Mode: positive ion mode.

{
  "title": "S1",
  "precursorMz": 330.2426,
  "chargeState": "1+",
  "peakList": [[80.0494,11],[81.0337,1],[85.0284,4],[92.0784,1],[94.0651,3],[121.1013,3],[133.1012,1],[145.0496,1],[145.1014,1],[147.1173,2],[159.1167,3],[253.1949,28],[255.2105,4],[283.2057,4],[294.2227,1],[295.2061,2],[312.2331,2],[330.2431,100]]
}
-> Ion C21H32NO2+, likely [M+H]+ of C21H31NO2; structure open. Eluted at 11.9 min.
Peak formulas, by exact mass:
330.2431 = C21H32NO2+ precursor
312.2331 = C21H30NO+ (loss of H2O)
295.2061 = C21H27O+ (loss of H2O + NH3)
283.2057 = C20H27O+ (loss of CH5NO)
255.2105 = C19H27+ (loss of C2H5NO2)
253.1949 = C19H25+ (loss of C2H7NO2)
159.1167 = C12H15+
147.1173 = C11H15+
145.1014 = C11H13+
121.1013 = C9H13+
94.0651 = C6H8N+
85.0284 = C4H5O2+
81.0337 = C5H5O+
80.0494 = C5H6N+

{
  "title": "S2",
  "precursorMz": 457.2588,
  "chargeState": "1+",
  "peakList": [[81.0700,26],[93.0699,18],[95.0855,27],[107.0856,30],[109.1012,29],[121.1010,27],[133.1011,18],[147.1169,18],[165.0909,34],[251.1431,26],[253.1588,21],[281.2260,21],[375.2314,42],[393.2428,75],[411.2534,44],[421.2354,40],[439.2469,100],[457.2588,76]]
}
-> Ion formula C27H37O6+; adduct and structure open. Likely class: Steroids and steroid derivatives. Eluted at 11.8 min.
Peak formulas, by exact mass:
457.2588 = C27H37O6+ precursor
439.2469 = C27H35O5+ (loss of H2O)
411.2534 = C26H35O4+ (loss of CH2O2)
393.2428 = C26H33O3+ (loss of CH2O2 + H2O)
375.2314 = C26H31O2+ (loss of CH6O4)
281.2260 = C21H29+
253.1588 = C18H21O+
251.1431 = C18H19O+
165.0909 = C10H13O2+
147.1169 = C11H15+
133.1011 = C10H13+
121.1010 = C9H13+
109.1012 = C8H13+
107.0856 = C8H11+
95.0855 = C7H11+
93.0699 = C7H9+
81.0700 = C6H9+

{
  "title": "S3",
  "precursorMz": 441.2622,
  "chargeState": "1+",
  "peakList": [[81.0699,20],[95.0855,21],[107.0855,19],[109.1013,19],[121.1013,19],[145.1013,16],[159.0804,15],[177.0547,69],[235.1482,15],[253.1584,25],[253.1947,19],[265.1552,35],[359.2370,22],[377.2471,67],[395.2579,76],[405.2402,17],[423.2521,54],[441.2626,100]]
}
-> Best ion formula, uncertain: C27H37O5+. Eluted at 11.7 min.
Peak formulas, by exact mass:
441.2626 = C27H37O5+ precursor
423.2521 = C27H35O4+ (loss of H2O)
395.2579 = C26H35O3+ (loss of CH2O2)
377.2471 = C26H33O2+ (loss of CH2O2 + H2O)
359.2370 = C26H31O+ (loss of CH6O4)
253.1947 = C19H25+
253.1584 = C18H21O+
235.1482 = C18H19+
177.0547 = C10H9O3+
159.0804 = C11H11O+
145.1013 = C11H13+
121.1013 = C9H13+
109.1013 = C8H13+
107.0855 = C8H11+
95.0855 = C7H11+
81.0699 = C6H9+

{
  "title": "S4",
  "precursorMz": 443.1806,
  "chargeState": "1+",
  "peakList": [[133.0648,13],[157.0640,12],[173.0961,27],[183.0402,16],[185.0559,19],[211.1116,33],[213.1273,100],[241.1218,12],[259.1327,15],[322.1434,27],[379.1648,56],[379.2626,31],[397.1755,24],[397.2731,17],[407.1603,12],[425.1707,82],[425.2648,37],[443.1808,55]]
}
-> Ion formula C23H27N2O7+; adduct and structure open. Eluted at 11.8 min.
Peak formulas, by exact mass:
443.1808 = C23H27N2O7+ precursor
425.1707 = C23H25N2O6+ (loss of H2O)
407.1603 = C23H23N2O5+ (loss of 2 H2O)
397.1755 = C22H25N2O5+ (loss of CH2O2)
379.1648 = C22H23N2O4+ (loss of CH2O2 + H2O)
322.1434 = C20H20NO3+
259.1327 = C16H19O3+
241.1218 = C16H17O2+
213.1273 = C15H17O+
211.1116 = C15H15O+
185.0559 = C7H9N2O4+
183.0402 = C7H7N2O4+
173.0961 = C12H13O+
157.0640 = C11H9O+
133.0648 = C9H9O+

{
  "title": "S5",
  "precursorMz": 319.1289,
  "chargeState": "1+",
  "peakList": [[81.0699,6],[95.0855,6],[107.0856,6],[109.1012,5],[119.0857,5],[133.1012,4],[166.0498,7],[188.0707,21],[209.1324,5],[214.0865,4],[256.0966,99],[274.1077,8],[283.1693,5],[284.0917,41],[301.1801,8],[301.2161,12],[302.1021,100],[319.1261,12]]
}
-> Ion formula C16H19N2O5+; adduct and structure open. Eluted at 11.8 min.
Peak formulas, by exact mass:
319.1261 = C16H19N2O5+ precursor
302.1021 = C16H16NO5+ (loss of NH3)
284.0917 = C16H14NO4+ (loss of H2O + NH3)
274.1077 = C15H16NO4+ (loss of CH3NO)
256.0966 = C15H14NO3+ (loss of CH5NO2)
214.0865 = C13H12NO2+
188.0707 = C11H10NO2+
166.0498 = C8H8NO3+
133.1012 = C10H13+
119.0857 = C9H11+
109.1012 = C8H13+
107.0856 = C8H11+
95.0855 = C7H11+
81.0699 = C6H9+

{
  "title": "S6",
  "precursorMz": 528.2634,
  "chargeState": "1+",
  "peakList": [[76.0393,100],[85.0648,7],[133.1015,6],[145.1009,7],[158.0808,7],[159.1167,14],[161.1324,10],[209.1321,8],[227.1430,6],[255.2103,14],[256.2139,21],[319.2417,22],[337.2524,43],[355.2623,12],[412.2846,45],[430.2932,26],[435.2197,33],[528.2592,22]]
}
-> Ion formula C26H42NO8S+; adduct and structure open. Eluted at 12.0 min.
Peak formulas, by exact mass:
528.2592 = C26H42NO8S+ precursor
435.2197 = C24H35O5S+ (loss of C2H7NO3)
355.2623 = C24H35O2+
337.2524 = C24H33O+
319.2417 = C24H31+
255.2103 = C19H27+
227.1430 = C16H19O+
209.1321 = C16H17+
161.1324 = C12H17+
159.1167 = C12H15+
158.0808 = C7H12NO3+
145.1009 = C11H13+
133.1015 = C10H13+
85.0648 = C5H9O+
76.0393 = C2H6NO2+

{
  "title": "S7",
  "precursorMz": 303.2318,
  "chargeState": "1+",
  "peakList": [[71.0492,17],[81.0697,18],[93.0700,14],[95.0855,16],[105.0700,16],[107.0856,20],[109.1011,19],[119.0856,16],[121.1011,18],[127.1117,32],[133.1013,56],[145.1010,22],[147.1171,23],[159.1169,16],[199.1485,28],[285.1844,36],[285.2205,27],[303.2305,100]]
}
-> Ion formula C20H31O2+; adduct and structure open. Eluted at 12.0 min.
Peak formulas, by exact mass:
303.2305 = C20H31O2+ precursor
285.2205 = C20H29O+ (loss of H2O)
199.1485 = C15H19+
159.1169 = C12H15+
147.1171 = C11H15+
145.1010 = C11H13+
133.1013 = C10H13+
127.1117 = C8H15O+
121.1011 = C9H13+
119.0856 = C9H11+
109.1011 = C8H13+
107.0856 = C8H11+
105.0700 = C8H9+
95.0855 = C7H11+
93.0700 = C7H9+
81.0697 = C6H9+
71.0492 = C4H7O+

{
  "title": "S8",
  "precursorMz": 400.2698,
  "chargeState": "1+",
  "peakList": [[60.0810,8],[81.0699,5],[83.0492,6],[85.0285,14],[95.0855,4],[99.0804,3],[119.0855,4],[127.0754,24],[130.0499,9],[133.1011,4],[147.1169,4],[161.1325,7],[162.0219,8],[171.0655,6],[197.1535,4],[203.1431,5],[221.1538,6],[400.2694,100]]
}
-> Level 3: CAR 14:2;O2 | C21H37NO6 | [M+H]+. Eluted at 11.9 min.
Peak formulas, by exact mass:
400.2694 = C21H38NO6+ precursor
221.1538 = C14H21O2+
203.1431 = C14H19O+
197.1535 = C12H21O2+
171.0655 = C8H11O4+
161.1325 = C12H17+
147.1169 = C11H15+
133.1011 = C10H13+
130.0499 = C5H8NO3+
127.0754 = C7H11O2+
119.0855 = C9H11+
99.0804 = C6H11O+
95.0855 = C7H11+
85.0285 = C4H5O2+
83.0492 = C5H7O+
81.0699 = C6H9+
60.0810 = C3H10N+

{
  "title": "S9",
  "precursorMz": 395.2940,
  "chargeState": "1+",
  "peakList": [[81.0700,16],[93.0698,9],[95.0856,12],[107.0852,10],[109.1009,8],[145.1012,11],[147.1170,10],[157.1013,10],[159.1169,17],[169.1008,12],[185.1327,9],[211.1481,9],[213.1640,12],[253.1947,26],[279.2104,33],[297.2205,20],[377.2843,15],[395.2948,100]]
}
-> Precursor ion composition C27H39O2+; no structure assigned. Eluted at 12.0 min.
Peak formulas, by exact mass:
395.2948 = C27H39O2+ precursor
377.2843 = C27H37O+ (loss of H2O)
297.2205 = C21H29O+ (loss of C6H10O)
279.2104 = C21H27+
253.1947 = C19H25+
213.1640 = C16H21+
211.1481 = C16H19+
185.1327 = C14H17+
169.1008 = C13H13+
159.1169 = C12H15+
157.1013 = C12H13+
147.1170 = C11H15+
145.1012 = C11H13+
109.1009 = C8H13+
107.0852 = C8H11+
95.0856 = C7H11+
93.0698 = C7H9+
81.0700 = C6H9+

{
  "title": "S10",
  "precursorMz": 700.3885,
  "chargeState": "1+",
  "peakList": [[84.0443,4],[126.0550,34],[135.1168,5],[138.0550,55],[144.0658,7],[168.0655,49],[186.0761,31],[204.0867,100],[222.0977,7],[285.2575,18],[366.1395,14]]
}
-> Ion formula C35H58NO13+; adduct and structure open. Likely class: Steroids and steroid derivatives. Eluted at 11.9 min.
Peak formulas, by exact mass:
366.1395 = C14H24NO10+
285.2575 = C21H33+
222.0977 = C8H16NO6+
204.0867 = C8H14NO5+
186.0761 = C8H12NO4+
168.0655 = C8H10NO3+
144.0658 = C6H10NO3+
138.0550 = C7H8NO2+
135.1168 = C10H15+
126.0550 = C6H8NO2+
84.0443 = C4H6NO+

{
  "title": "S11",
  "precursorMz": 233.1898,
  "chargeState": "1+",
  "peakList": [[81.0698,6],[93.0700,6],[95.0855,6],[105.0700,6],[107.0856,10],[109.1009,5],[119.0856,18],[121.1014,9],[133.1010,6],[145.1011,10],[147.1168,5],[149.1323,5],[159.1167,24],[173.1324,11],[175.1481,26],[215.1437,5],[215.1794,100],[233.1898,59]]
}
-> Ion formula C16H25O+; adduct and structure open. Eluted at 11.9 min.
Peak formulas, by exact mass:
233.1898 = C16H25O+ precursor
215.1794 = C16H23+ (loss of H2O)
175.1481 = C13H19+ (loss of C3H6O)
173.1324 = C13H17+ (loss of C3H8O)
159.1167 = C12H15+ (loss of C4H10O)
149.1323 = C11H17+ (loss of C5H8O)
147.1168 = C11H15+ (loss of C5H10O)
145.1011 = C11H13+ (loss of C5H12O)
133.1010 = C10H13+
121.1014 = C9H13+
119.0856 = C9H11+
109.1009 = C8H13+
107.0856 = C8H11+
105.0700 = C8H9+
95.0855 = C7H11+
93.0700 = C7H9+
81.0698 = C6H9+

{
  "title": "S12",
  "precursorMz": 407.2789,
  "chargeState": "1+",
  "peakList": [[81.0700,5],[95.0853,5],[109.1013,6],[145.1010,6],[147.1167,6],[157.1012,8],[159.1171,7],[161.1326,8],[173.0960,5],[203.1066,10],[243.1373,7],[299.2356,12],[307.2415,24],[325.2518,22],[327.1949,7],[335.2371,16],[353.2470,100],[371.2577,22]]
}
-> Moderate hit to 3-alpha-7-beta-12-keto, CC(CCC(=O)O)C1CCC2C3C(O)CC4CC(O)CCC4(C)C3CC(=O)C12C; C24H38O5 as [M+H]+. The formula is firmer than the structure. Eluted at 12.0 min.
Peak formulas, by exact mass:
371.2577 = C24H35O3+ (loss of 2 H2O)
353.2470 = C24H33O2+ (loss of 3 H2O)
335.2371 = C24H31O+ (loss of H8O4)
325.2518 = C23H33O+ (loss of CH6O4)
307.2415 = C23H31+
161.1326 = C12H17+
159.1171 = C12H15+
157.1012 = C12H13+
147.1167 = C11H15+
145.1010 = C11H13+
109.1013 = C8H13+
95.0853 = C7H11+
81.0700 = C6H9+

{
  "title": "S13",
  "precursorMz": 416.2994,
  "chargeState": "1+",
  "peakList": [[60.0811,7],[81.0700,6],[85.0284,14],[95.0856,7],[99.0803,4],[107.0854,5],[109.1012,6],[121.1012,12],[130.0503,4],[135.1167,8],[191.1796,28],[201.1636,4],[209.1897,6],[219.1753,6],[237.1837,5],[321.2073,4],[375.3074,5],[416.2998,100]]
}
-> acylcarnitine; CAR 15:1;O2; C22H41NO6; [M+H]+. Eluted at 12.1 min.
Peak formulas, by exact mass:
416.2998 = C22H42NO6+ precursor
209.1897 = C14H25O+
201.1636 = C15H21+
191.1796 = C14H23+
135.1167 = C10H15+
130.0503 = C5H8NO3+
121.1012 = C9H13+
109.1012 = C8H13+
107.0854 = C8H11+
99.0803 = C6H11O+
95.0856 = C7H11+
85.0284 = C4H5O2+
81.0700 = C6H9+
60.0811 = C3H10N+

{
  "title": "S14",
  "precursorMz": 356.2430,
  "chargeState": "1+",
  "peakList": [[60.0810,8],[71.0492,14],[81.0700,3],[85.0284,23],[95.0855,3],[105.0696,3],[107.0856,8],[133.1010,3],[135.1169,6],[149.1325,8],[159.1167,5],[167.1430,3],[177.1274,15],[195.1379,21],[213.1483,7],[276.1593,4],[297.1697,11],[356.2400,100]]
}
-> CAR 12:2;O, C19H33NO5, [M+H]+; acylcarnitine by its class-specific fragments. Eluted at 11.8 min.
Peak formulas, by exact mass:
356.2400 = C19H34NO5+ precursor
297.1697 = C16H25O5+ (loss of C3H9N)
276.1593 = C16H22NO3+ (loss of C3H12O2)
213.1483 = C12H21O3+
195.1379 = C12H19O2+
177.1274 = C12H17O+
167.1430 = C11H19O+
159.1167 = C12H15+
149.1325 = C11H17+
135.1169 = C10H15+
133.1010 = C10H13+
107.0856 = C8H11+
105.0696 = C8H9+
95.0855 = C7H11+
85.0284 = C4H5O2+
81.0700 = C6H9+
71.0492 = C4H7O+
60.0810 = C3H10N+

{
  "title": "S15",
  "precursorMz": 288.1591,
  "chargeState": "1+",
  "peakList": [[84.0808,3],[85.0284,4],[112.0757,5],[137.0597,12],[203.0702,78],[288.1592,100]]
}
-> Ion formula C17H22NO3+; adduct and structure open. Likely class: Phenols. Eluted at 12.0 min.
Peak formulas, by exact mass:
288.1592 = C17H22NO3+ precursor
203.0702 = C12H11O3+ (loss of C5H11N)
137.0597 = C8H9O2+
112.0757 = C6H10NO+
85.0284 = C4H5O2+
84.0808 = C5H10N+

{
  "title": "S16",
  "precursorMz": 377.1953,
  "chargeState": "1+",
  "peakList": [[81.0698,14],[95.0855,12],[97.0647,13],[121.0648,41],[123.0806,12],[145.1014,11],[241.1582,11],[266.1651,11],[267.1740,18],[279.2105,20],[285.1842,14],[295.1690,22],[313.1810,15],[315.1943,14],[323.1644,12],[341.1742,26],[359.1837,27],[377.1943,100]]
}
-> Ion C21H29O6+, likely [M+H]+ of C21H28O6; structure open. Likely class: Steroids and steroid derivatives. Eluted at 11.9 min.
Peak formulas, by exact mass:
377.1943 = C21H29O6+ precursor
341.1742 = C21H25O4+ (loss of 2 H2O)
323.1644 = C21H23O3+ (loss of 3 H2O)
315.1943 = C20H27O3+ (loss of CH2O3)
295.1690 = C20H23O2+ (loss of CH6O4)
285.1842 = C19H25O2+ (loss of C2H4O4)
267.1740 = C19H23O+
241.1582 = C17H21O+
145.1014 = C11H13+
123.0806 = C8H11O+
121.0648 = C8H9O+
97.0647 = C6H9O+
95.0855 = C7H11+
81.0698 = C6H9+
Structure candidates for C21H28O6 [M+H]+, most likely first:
CC12CC(C=O)C(=O)C=C1CCC1C2C(O)CC2(C)C1CCC2(O)C(=O)O 0.09
18-Oxocortisol, CC12CCC(=O)C=C1CCC1C2C(O)CC2(C=O)C1CCC2(O)C(=O)CO 0.07
CC12CCC(=O)C=C1CCC1C2C(O)CC2(C)C1CCC2(O)C(=O)C(=O)O (in silico) 0.07
CC12CCC(=O)C=C1C(O)CC1C2C2CC3(C(O)O2)C(C(=O)CO)CCC13 0.05
none of these 0.72

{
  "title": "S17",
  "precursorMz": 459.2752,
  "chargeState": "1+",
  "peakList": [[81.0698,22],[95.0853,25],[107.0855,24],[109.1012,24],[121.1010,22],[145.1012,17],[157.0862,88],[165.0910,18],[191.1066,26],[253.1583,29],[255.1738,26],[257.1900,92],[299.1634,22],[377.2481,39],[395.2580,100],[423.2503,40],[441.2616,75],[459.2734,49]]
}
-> Ion formula C27H39O6+; adduct and structure open. Eluted at 11.8 min.
Peak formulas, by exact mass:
459.2734 = C27H39O6+ precursor
395.2580 = C26H35O3+ (loss of CH2O2 + H2O)
377.2481 = C26H33O2+ (loss of CH6O4)
299.1634 = C19H23O3+
257.1900 = C18H25O+
255.1738 = C18H23O+
253.1583 = C18H21O+
191.1066 = C12H15O2+
165.0910 = C10H13O2+
157.0862 = C8H13O3+
145.1012 = C11H13+
121.1010 = C9H13+
109.1012 = C8H13+
107.0855 = C8H11+
95.0853 = C7H11+
81.0698 = C6H9+

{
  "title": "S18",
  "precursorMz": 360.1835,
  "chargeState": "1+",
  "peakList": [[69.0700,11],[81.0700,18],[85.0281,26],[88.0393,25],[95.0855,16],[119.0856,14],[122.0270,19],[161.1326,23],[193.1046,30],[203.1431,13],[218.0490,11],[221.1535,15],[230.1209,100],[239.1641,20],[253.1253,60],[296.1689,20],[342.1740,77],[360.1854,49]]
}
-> Ion C17H30NO5S+, likely [M+H]+ of C17H29NO5S; structure open. Eluted at 12.0 min.
Peak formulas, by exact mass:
360.1854 = C17H30NO5S+ precursor
342.1740 = C17H28NO4S+ (loss of H2O)
296.1689 = C16H26NO2S+ (loss of CH2O2 + H2O)
253.1253 = C14H21O2S+
239.1641 = C14H23O3+
230.1209 = C11H20NO2S+
221.1535 = C14H21O2+
218.0490 = C8H12NO4S+
203.1431 = C14H19O+
193.1046 = C12H17S+
161.1326 = C12H17+
122.0270 = C3H8NO2S+
119.0856 = C9H11+
95.0855 = C7H11+
88.0393 = C3H6NO2+
85.0281 = C4H5O2+
81.0700 = C6H9+
69.0700 = C5H9+
Structure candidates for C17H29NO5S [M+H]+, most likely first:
CCCCCC=CC=CC(SCC(N)C(=O)O)C(O)CCC(=O)O (in silico) 0.05
CC1CCCCCCCCC(=O)C(SCC(N)C(=O)O)CC(=O)O1 (in silico) 0.05
none of these 0.90

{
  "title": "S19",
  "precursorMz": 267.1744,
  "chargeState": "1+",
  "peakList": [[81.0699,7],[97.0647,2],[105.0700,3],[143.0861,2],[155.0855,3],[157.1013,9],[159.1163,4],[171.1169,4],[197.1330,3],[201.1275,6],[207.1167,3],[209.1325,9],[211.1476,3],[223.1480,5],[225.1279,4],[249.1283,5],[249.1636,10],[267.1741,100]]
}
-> Ion formula C19H23O+; adduct and structure open. Eluted at 11.7 min.
Peak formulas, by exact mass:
267.1741 = C19H23O+ precursor
249.1636 = C19H21+ (loss of H2O)
225.1279 = C16H17O+ (loss of C3H6)
223.1480 = C17H19+ (loss of C2H4O)
211.1476 = C16H19+ (loss of C3H4O)
209.1325 = C16H17+ (loss of C3H6O)
207.1167 = C16H15+ (loss of C3H8O)
201.1275 = C14H17O+ (loss of C5H6)
197.1330 = C15H17+ (loss of C4H6O)
171.1169 = C13H15+ (loss of C6H8O)
159.1163 = C12H15+
157.1013 = C12H13+
155.0855 = C12H11+
143.0861 = C11H11+
105.0700 = C8H9+
97.0647 = C6H9O+
81.0699 = C6H9+

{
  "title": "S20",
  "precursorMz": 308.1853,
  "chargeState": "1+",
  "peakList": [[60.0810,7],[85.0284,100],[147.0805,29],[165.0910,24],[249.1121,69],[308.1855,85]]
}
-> Ion formula C17H26NO4+; adduct and structure open. Eluted at 11.9 min.
Peak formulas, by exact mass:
308.1855 = C17H26NO4+ precursor
249.1121 = C14H17O4+ (loss of C3H9N)
165.0910 = C10H13O2+
147.0805 = C10H11O+
85.0284 = C4H5O2+
60.0810 = C3H10N+

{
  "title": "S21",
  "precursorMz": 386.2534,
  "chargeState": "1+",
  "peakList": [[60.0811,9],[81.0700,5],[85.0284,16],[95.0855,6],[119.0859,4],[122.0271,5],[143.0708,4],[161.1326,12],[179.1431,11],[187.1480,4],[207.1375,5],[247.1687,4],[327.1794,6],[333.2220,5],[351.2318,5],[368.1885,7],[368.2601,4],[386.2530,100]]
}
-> [M+H]+ of CAR 13:2;O2, C20H35NO6 (rule-based lipid annotation). Eluted at 11.8 min.
Peak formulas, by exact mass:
386.2530 = C20H36NO6+ precursor
327.1794 = C17H27O6+ (loss of C3H9N)
207.1375 = C13H19O2+
187.1480 = C14H19+
179.1431 = C12H19O+
161.1326 = C12H17+
143.0708 = C7H11O3+
119.0859 = C9H11+
95.0855 = C7H11+
85.0284 = C4H5O2+
81.0700 = C6H9+
60.0811 = C3H10N+

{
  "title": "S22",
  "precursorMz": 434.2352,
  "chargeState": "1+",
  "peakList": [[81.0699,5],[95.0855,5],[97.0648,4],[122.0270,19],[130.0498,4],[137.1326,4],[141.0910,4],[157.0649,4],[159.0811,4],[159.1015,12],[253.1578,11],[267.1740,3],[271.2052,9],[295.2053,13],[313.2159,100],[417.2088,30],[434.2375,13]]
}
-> Formula only (level 4): C24H32O4S, [M+NH4]+. Eluted at 11.7 min.
Peak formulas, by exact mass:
434.2375 = C24H36NO4S+ precursor
417.2088 = C24H33O4S+ (loss of NH3)
313.2159 = C21H29O2+
295.2053 = C21H27O+
271.2052 = C19H27O+
253.1578 = C18H21O+
159.1015 = C8H15O3+
141.0910 = C8H13O2+
95.0855 = C7H11+
81.0699 = C6H9+

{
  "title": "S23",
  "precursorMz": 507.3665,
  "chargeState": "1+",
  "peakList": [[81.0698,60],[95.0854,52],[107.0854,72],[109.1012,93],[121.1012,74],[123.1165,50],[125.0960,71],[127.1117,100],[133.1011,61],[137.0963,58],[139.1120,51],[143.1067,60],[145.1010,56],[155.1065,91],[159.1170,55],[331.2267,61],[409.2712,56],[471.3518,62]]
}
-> Ion formula C30H51O6+; adduct and structure open. Likely class: Prenol lipids. Eluted at 12.0 min.
Peak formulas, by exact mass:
331.2267 = C21H31O3+
159.1170 = C12H15+
155.1065 = C9H15O2+
145.1010 = C11H13+
143.1067 = C8H15O2+
139.1120 = C9H15O+
137.0963 = C9H13O+
133.1011 = C10H13+
127.1117 = C8H15O+
125.0960 = C8H13O+
123.1165 = C9H15+
121.1012 = C9H13+
109.1012 = C8H13+
107.0854 = C8H11+
95.0854 = C7H11+
81.0698 = C6H9+

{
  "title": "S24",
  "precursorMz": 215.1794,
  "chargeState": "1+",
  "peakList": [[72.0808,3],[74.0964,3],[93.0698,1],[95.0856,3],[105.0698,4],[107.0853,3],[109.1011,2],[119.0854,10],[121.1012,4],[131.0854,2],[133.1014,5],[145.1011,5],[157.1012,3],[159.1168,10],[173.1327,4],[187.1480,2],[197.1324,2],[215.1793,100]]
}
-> Ion formula C16H23+; adduct and structure open. Eluted at 11.9 min.
Peak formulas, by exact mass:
215.1793 = C16H23+ precursor
187.1480 = C14H19+ (loss of C2H4)
173.1327 = C13H17+ (loss of C3H6)
159.1168 = C12H15+ (loss of C4H8)
157.1012 = C12H13+ (loss of C4H10)
145.1011 = C11H13+ (loss of C5H10)
133.1014 = C10H13+ (loss of C6H10)
131.0854 = C10H11+ (loss of C6H12)
121.1012 = C9H13+ (loss of C7H10)
119.0854 = C9H11+ (loss of C7H12)
109.1011 = C8H13+
107.0853 = C8H11+
105.0698 = C8H9+
95.0856 = C7H11+
93.0698 = C7H9+

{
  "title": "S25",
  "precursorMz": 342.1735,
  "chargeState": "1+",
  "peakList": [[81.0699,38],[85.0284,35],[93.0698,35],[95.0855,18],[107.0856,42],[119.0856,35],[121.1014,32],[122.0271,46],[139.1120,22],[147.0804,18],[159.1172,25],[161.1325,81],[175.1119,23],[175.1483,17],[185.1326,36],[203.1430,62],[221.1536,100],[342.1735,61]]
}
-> Ion C17H28NO4S+, likely [M+H]+ of C17H27NO4S; structure open. Eluted at 11.8 min.
Peak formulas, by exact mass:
342.1735 = C17H28NO4S+ precursor
221.1536 = C14H21O2+
203.1430 = C14H19O+
185.1326 = C14H17+
175.1483 = C13H19+
175.1119 = C12H15O+
161.1325 = C12H17+
159.1172 = C12H15+
147.0804 = C10H11O+
139.1120 = C9H15O+
122.0271 = C3H8NO2S+
121.1014 = C9H13+
119.0856 = C9H11+
107.0856 = C8H11+
95.0855 = C7H11+
93.0698 = C7H9+
85.0284 = C4H5O2+
81.0699 = C6H9+

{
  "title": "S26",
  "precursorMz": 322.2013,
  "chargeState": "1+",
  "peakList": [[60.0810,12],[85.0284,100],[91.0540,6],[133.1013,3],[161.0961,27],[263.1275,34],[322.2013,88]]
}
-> Ion C18H28NO4+, likely [M+H]+ of C18H27NO4; structure open. Likely class: Fatty Acyls. Eluted at 11.8 min.
Peak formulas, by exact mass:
322.2013 = C18H28NO4+ precursor
263.1275 = C15H19O4+ (loss of C3H9N)
161.0961 = C11H13O+
91.0540 = C7H7+
85.0284 = C4H5O2+
60.0810 = C3H10N+

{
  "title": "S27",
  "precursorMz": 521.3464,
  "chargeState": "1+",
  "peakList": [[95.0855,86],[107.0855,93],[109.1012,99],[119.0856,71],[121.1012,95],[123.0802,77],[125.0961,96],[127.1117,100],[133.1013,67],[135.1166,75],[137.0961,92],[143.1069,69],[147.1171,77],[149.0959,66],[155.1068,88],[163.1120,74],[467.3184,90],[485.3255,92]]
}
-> Ion formula C30H49O7+; adduct and structure open. Eluted at 11.9 min.
Peak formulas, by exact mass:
485.3255 = C30H45O5+ (loss of 2 H2O)
163.1120 = C11H15O+
155.1068 = C9H15O2+
149.0959 = C10H13O+
147.1171 = C11H15+
143.1069 = C8H15O2+
137.0961 = C9H13O+
135.1166 = C10H15+
133.1013 = C10H13+
127.1117 = C8H15O+
125.0961 = C8H13O+
123.0802 = C8H11O+
121.1012 = C9H13+
119.0856 = C9H11+
109.1012 = C8H13+
107.0855 = C8H11+
95.0855 = C7H11+

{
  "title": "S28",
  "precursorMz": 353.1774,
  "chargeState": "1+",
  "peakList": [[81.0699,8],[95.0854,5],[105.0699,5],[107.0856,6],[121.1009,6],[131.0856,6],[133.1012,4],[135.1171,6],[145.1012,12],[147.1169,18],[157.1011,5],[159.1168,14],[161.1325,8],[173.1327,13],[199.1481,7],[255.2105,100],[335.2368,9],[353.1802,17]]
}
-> Ion formula C19H29O4S+; adduct and structure open. Likely class: Steroids and steroid derivatives. Eluted at 11.9 min.
Peak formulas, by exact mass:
353.1802 = C19H29O4S+ precursor
255.2105 = C19H27+ (loss of H2O4S)
199.1481 = C15H19+
173.1327 = C13H17+
161.1325 = C12H17+
159.1168 = C12H15+
157.1011 = C12H13+
147.1169 = C11H15+
145.1012 = C11H13+
135.1171 = C10H15+
133.1012 = C10H13+
131.0856 = C10H11+
121.1009 = C9H13+
107.0856 = C8H11+
105.0699 = C8H9+
95.0854 = C7H11+
81.0699 = C6H9+

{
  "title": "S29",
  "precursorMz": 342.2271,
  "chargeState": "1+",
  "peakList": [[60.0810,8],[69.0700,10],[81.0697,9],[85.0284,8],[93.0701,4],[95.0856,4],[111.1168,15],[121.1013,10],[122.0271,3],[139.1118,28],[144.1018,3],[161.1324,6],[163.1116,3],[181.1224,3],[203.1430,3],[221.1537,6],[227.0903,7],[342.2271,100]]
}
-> Ion formula C18H32NO5+; adduct and structure open. Likely class: Fatty Acyls. Eluted at 11.8 min.
Peak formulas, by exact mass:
342.2271 = C18H32NO5+ precursor
221.1537 = C14H21O2+
181.1224 = C11H17O2+
163.1116 = C11H15O+
161.1324 = C12H17+
144.1018 = C7H14NO2+
139.1118 = C9H15O+
121.1013 = C9H13+
111.1168 = C8H15+
95.0856 = C7H11+
93.0701 = C7H9+
85.0284 = C4H5O2+
81.0697 = C6H9+
69.0700 = C5H9+
60.0810 = C3H10N+

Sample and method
Organism: Homo sapiens
Method: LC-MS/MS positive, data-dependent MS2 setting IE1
Material: meconium
Project: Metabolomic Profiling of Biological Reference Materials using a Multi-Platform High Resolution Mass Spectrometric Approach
